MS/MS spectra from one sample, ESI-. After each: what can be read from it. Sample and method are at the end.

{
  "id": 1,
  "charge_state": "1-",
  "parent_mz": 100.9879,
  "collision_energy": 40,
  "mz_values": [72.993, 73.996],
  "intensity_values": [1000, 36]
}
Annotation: C3HO4-; most likely C3H2O4 as [M-H]-. No structure assigned. Elutes at 4.8 min.
Chance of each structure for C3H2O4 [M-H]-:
  18% 4-hydroxyoxetane-2,3-dione, O=C1OC(O)C1=O
  12% 2,5,6-trioxatricyclo[2.1.1.01,4]hexan-3-ol, OC1OC23OC12O3
  5% formyl 2-oxoacetate, O=COC(=O)C=O
  65% not listed
Fragment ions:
  72.993 = C2HO3- (loss of CO)

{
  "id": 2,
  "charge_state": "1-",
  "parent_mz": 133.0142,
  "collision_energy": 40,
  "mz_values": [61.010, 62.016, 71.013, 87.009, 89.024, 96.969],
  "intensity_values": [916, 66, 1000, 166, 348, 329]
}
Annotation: Composition C4H5O5-; not identified further. Elutes at 4.9 min.
Fragment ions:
  71.013 = C3H3O2- (loss of CH2O3)
  87.009 = C3H3O3- (loss of CH2O2)
  89.024 = C3H5O3- (loss of CO2)

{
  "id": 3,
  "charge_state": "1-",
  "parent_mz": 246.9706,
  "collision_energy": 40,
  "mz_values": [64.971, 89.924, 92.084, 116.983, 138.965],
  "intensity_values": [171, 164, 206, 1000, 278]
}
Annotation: No annotation. Elutes at 4.9 min.

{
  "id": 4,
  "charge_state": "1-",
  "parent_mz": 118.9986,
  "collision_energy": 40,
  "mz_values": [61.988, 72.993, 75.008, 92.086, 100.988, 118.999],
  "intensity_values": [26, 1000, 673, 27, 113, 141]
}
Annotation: Composition C3H3O5-; not identified further. Elutes at 5.0 min.
Fragment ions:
  72.993 = C2HO3- (loss of CH2O2)
  75.008 = C2H3O3- (loss of CO2)
  100.988 = C3HO4- (loss of H2O)
  118.999 = C3H3O5- precursor

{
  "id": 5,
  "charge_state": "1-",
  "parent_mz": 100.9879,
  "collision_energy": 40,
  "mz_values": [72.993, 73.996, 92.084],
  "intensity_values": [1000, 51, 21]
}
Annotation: C3HO4-; most likely C3H2O4 as [M-H]-. No structure assigned. Elutes at 5.0 min.
Chance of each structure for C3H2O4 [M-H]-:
  18% 4-hydroxyoxetane-2,3-dione, O=C1OC(O)C1=O
  12% 2,5,6-trioxatricyclo[2.1.1.01,4]hexan-3-ol, OC1OC23OC12O3
  5% formyl 2-oxoacetate, O=COC(=O)C=O
  65% not listed
Fragment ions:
  72.993 = C2HO3- (loss of CO)

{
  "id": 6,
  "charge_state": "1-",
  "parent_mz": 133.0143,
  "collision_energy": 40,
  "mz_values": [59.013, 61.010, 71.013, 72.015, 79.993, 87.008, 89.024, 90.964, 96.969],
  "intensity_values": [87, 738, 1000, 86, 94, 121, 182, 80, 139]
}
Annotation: Composition C4H5O5-; not identified further. Elutes at 5.0 min.
Fragment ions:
  59.013 = C2H3O2- (loss of C2H2O3)
  71.013 = C3H3O2- (loss of CH2O3)
  87.008 = C3H3O3- (loss of CH2O2)
  89.024 = C3H5O3- (loss of CO2)

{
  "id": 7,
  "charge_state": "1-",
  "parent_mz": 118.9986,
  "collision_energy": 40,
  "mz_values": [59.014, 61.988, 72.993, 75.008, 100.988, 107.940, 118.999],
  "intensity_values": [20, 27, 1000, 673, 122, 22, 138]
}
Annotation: Composition C3H3O5-; not identified further. Elutes at 5.1 min.
Fragment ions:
  72.993 = C2HO3- (loss of CH2O2)
  75.008 = C2H3O3- (loss of CO2)
  100.988 = C3HO4- (loss of H2O)
  118.999 = C3H3O5- precursor

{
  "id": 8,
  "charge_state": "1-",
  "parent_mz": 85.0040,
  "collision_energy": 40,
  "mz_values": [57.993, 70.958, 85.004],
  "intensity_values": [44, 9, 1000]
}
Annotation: C2HN2O2-; most likely C2H2N2O2 as [M-H]-. No structure assigned. Elutes at 5.1 min.
Chance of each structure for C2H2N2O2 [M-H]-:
  4% 1-cyano-N-hydroxyformamide, N#CC(=O)NO
  3% 1,2,4-oxadiazol-3-one, O=c1nco[nH]1
  3% 1,2,5-oxadiazol-3-one, Oc1cnon1 (in silico)
  90% not listed
Fragment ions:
  57.993 = CNO2- (loss of HCN)
  85.004 = C2HN2O2- precursor

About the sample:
Sample origin: Canis lupus familiaris
Mass spectrometer: Thermo Q Exactive Orbitrap
Material: serum
This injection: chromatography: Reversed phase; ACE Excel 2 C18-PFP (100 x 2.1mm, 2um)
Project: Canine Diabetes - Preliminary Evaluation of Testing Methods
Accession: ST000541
